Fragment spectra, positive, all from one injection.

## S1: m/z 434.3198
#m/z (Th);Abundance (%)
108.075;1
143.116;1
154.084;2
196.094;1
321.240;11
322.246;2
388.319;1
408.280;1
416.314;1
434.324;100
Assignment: Ion C24H45NNaO4+, likely [M+Na]+ of C24H45NO4; structure open. Confidence 0.96. RT = 12.3 min.
Peak assignments: 388.319 C23H43NNaO2+ (CH2O2 lost) | 416.314 C24H43NNaO3+ (H2O lost) | 434.324 C24H45NNaO4+ (precursor)

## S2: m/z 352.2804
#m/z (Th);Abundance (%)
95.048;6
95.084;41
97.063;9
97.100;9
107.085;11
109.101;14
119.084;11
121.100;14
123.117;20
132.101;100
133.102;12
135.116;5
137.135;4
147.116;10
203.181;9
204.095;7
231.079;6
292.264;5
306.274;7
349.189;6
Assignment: Ion formula C21H38NO3+; adduct and structure open. Confidence 0.94. RT = 10.7 min.
Peak assignments: 95.048 C6H7O+ | 95.084 C7H11+ | 97.063 C6H9O+ | 97.100 C7H13+ | 107.085 C8H11+ | 109.101 C8H13+ | 119.084 C9H11+ | 121.100 C9H13+ | 123.117 C9H15+ | 132.101 C6H14NO2+ | 135.116 C10H15+ | 147.116 C11H15+ | 203.181 C15H23+ (C6H15NO3 lost) | 292.264 C19H34NO+ (C2H4O2 lost) | 306.274 C20H36NO+ (CH2O2 lost)

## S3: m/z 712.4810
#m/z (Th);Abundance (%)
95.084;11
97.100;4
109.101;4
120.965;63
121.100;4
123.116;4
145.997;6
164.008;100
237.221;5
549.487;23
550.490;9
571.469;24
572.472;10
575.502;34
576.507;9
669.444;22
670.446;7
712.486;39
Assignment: Ion C37H72NNaO8P+, likely [M+Na]+ of C37H72NO8P; structure open. Likely class: Glycerophospholipids. Confidence 0.93. RT = 14.7 min.
Peak assignments: 97.100 C7H13+ | 109.101 C8H13+ | 123.116 C9H15+ | 145.997 C2H6NNaO3P+ | 237.221 C16H29O+ | 571.469 C35H64NaO4+ (C2H8NO4P lost) | 575.502 C35H68NaO4+ (C2H4NO4P lost) | 669.444 C35H67NaO8P+ (C2H5N lost) | 712.486 C37H72NNaO8P+ (precursor)

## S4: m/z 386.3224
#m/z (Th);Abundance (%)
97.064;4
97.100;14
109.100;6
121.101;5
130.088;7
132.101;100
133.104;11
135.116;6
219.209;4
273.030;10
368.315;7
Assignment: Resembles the [M+H]+ spectrum of 3-hydroxyhexadecanoyl glycine (CCCCCCCCCCCCCC(O)CC(=O)NCC(=O)O, m/z 330.2639); the precursor differs by +C4H8. Formula C22H43NO4, [M+H]+. The scaffold is a hypothesis. RT = 12.1 min.
Peak assignments: 97.064 C6H9O+ | 97.100 C7H13+ | 109.100 C8H13+ | 121.101 C9H13+ | 132.101 C6H14NO2+ | 135.116 C10H15+ | 368.315 C22H42NO3+ (H2O lost)

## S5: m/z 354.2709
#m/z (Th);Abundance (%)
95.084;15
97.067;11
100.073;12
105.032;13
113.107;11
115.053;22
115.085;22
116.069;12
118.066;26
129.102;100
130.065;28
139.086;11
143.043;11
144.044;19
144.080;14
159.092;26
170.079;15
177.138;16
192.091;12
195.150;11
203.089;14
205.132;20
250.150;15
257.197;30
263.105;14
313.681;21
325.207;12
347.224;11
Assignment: Ion formula C19H36N3O3+; adduct and structure open. May be an in-source fragment. Confidence 0.92. RT = 7.9 min.
Peak assignments: 95.084 C7H11+ | 105.032 C7H5O+ | 113.107 C6H13N2+ | 115.053 C9H7+ | 115.085 C5H11N2O+ | 116.069 C5H10NO2+ | 130.065 C9H8N+ | 139.086 C7H11N2O+ | 143.043 C5H7N2O3+ | 144.044 C9H6NO+ | 144.080 C10H10N+ | 159.092 C10H11N2+ (C9H25NO3 lost) | 170.079 C8H12NO3+ (C11H24N2 lost) | 177.138 C11H17N2+ (C8H19NO3 lost) | 195.150 C11H19N2O+ (C8H17NO2 lost)

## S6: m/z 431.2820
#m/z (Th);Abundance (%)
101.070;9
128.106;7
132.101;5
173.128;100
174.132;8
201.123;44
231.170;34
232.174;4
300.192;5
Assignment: Ion C20H39N4O6+, likely [M+H]+ of C20H38N4O6; structure open. Confidence 0.99. RT = 5.4 min.
Peak assignments: 101.070 C4H9N2O+ | 128.106 C7H14NO+ | 132.101 C6H14NO2+ | 173.128 C8H17N2O2+ | 201.123 C9H17N2O3+
Candidates for C20H38N4O6 [M+H]+, with the chance of each: CC(C)CC(NC(=O)C(NC(=O)C(NC(=O)C(N)C(C)O)C(C)C)C(C)C)C(=O)O (in silico): 0.08 | CCC(C)C(NC(=O)C(NC(=O)C(NC(=O)C(N)C(C)O)C(C)C)C(C)C)C(=O)O (in silico): 0.06 | something else: 0.86

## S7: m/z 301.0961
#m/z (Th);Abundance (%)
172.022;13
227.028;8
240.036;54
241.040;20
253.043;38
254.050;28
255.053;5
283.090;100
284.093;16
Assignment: Ion C16H17N2O2S+, likely [M+H]+ of C16H16N2O2S; structure open. Confidence 0.95. RT = 8.6 min.
Peak assignments: 172.022 C10H6NS+ (C6H11NO2 lost) | 227.028 C12H7N2OS+ (C4H10O lost) | 253.043 C14H9N2OS+ (C2H8O lost) | 283.090 C16H15N2OS+ (H2O lost)

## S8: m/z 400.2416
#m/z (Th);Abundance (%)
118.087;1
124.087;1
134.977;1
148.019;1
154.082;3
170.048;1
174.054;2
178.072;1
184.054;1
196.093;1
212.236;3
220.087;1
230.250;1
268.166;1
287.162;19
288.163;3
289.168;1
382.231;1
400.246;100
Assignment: Ion C22H35NNaO4+, likely [M+Na]+ of C22H35NO4; structure open. Likely class: Carboxylic acids and derivatives. This ion alone may not settle the call. Confidence 0.90. RT = 9.7 min.
Peak assignments: 118.087 C5H12NO2+ | 154.082 C6H13NNaO2+ | 196.093 C8H15NNaO3+ | 212.236 C14H30N+ (C8H5NaO4 lost) | 268.166 C16H23NNaO+ (C6H12O3 lost) | 382.231 C22H33NNaO3+ (H2O lost) | 400.246 C22H35NNaO4+ (precursor)

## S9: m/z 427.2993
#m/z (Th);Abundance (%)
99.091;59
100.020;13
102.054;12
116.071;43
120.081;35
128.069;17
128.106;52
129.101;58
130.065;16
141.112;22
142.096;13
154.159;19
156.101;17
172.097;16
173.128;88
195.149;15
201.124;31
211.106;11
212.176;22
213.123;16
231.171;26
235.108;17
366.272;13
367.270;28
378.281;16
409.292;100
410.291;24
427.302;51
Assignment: Ion C20H39N6O4+, likely [M+H]+ of C20H38N6O4; structure open. Likely class: Carboxylic acids and derivatives. Confidence 0.96. RT = 5.5 min.
Peak assignments: 99.091 C5H11N2+ | 102.054 C4H8NO2+ | 116.071 C5H10NO2+ | 120.081 C8H10N+ | 128.069 C6H10NO2+ | 128.106 C7H14NO+ | 130.065 C9H8N+ | 141.112 C6H13N4+ | 142.096 C6H12N3O+ | 154.159 C10H20N+ | 156.101 C8H14NO2+ | 172.097 C8H14NO3+ | 173.128 C8H17N2O2+ | 195.149 C11H19N2O+ | 211.106 C10H15N2O3+ | 213.123 C10H17N2O3+ | 367.270 C19H35N4O3+ (CH4N2O lost) | 409.292 C20H37N6O3+ (H2O lost) | 427.302 C20H39N6O4+ (precursor)
Candidates for C20H38N6O4 [M+H]+, with the chance of each: leupeptin, CC(=O)NC(CC(C)C)C(=O)NC(CC(C)C)C(=O)NC(C=O)CCCNC(=N)N: 0.08 | CCC(C)C(NC(=O)C(CC(C)C)NC(C)=O)C(=O)NC1CCCN(C(=N)N)C1O: 0.03 | something else: 0.89

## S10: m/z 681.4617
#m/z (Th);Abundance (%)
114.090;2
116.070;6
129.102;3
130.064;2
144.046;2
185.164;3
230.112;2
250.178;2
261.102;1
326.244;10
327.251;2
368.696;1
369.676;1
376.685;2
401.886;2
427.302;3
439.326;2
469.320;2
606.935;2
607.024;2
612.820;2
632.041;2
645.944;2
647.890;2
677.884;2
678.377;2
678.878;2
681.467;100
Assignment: Ion C36H62N6NaO5+, likely [M+Na]+ of C36H62N6O5; structure open. Likely class: Carboxylic acids and derivatives. This ion alone may not settle the call. Confidence 0.91. RT = 7.7 min.
Peak assignments: 114.090 C6H12NO+ | 116.070 C5H10NO2+ | 185.164 C10H21N2O+ | 261.102 C17H13N2O+ | 681.467 C36H62N6NaO5+ (precursor)

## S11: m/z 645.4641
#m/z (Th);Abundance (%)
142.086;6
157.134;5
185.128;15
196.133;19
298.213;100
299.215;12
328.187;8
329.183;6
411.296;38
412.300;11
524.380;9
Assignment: Ion C35H61N6O5+, likely [M+H]+ of C35H60N6O5; structure open. Likely class: Carboxylic acids and derivatives. Confidence 0.97. RT = 7.6 min.
Peak assignments: 142.086 C7H12NO2+ | 157.134 C8H17N2O+ | 185.128 C9H17N2O2+ | 196.133 C11H18NO2+

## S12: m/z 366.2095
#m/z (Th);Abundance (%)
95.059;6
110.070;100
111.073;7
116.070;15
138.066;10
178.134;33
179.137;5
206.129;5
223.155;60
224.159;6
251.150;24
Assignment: Ion C17H28N5O4+, likely [M+H]+ of C17H27N5O4; structure open. Likely class: Carboxylic acids and derivatives. Confidence 1.00. RT = 1.9 min.
Peak assignments: 95.059 C5H7N2+ | 110.070 C5H8N3+ | 116.070 C5H10NO2+ | 138.066 C6H8N3O+ | 251.150 C12H19N4O2+ (C5H9NO2 lost)
Candidates for C17H27N5O4 [M+H]+, with the chance of each: CC(C)CC(NC(=O)C(N)Cc1cnc[nH]1)C(=O)N1CCCC1C(=O)O: 0.44 | CCC(C)C(NC(=O)C(N)Cc1cnc[nH]1)C(=O)N1CCCC1C(=O)O: 0.16 | something else: 0.40

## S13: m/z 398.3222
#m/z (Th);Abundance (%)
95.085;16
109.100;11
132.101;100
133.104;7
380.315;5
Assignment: Ion formula C23H44NO4+; adduct and structure open. Likely class: Carboxylic acids and derivatives. Confidence 0.94. RT = 11.8 min.
Peak assignments: 95.085 C7H11+ | 109.100 C8H13+ | 132.101 C6H14NO2+ | 380.315 C23H42NO3+ (H2O lost)

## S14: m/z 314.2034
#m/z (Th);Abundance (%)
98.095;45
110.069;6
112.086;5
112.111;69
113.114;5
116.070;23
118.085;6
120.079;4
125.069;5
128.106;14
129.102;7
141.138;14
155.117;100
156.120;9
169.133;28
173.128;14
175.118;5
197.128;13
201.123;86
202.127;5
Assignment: Ion formula C15H28N3O4+; adduct and structure open. Likely class: Carboxylic acids and derivatives. Confidence 0.99. RT = 4.0 min.
Peak assignments: 98.095 C6H12N+ | 110.069 C5H8N3+ | 112.086 C5H10N3+ | 112.111 C7H14N+ | 116.070 C5H10NO2+ (C10H18N2O2 lost) | 118.085 C5H12NO2+ (C10H16N2O2 lost) | 120.079 C8H10N+ (C7H18N2O4 lost) | 125.069 C6H9N2O+ (C9H19NO3 lost) | 128.106 C7H14NO+ (C8H14N2O3 lost) | 141.138 C8H17N2+ (C7H11NO4 lost) | 155.117 C8H15N2O+ (C7H13NO3 lost) | 169.133 C9H17N2O+ (C6H11NO3 lost) | 173.128 C8H17N2O2+ (C7H11NO2 lost) | 197.128 C10H17N2O2+ (C5H11NO2 lost) | 201.123 C9H17N2O3+ (C6H11NO lost)

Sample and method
Source: Photorhabdus or Xenorhabdus
Mass spectrometer: impact
Preparation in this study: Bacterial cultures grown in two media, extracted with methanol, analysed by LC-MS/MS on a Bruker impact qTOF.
Extract: methanol
Method: Bruker impact qTOF LC-MS/MS
Material: bacterial culture extract
Project: PhotoXeno Thai screen
Keywords: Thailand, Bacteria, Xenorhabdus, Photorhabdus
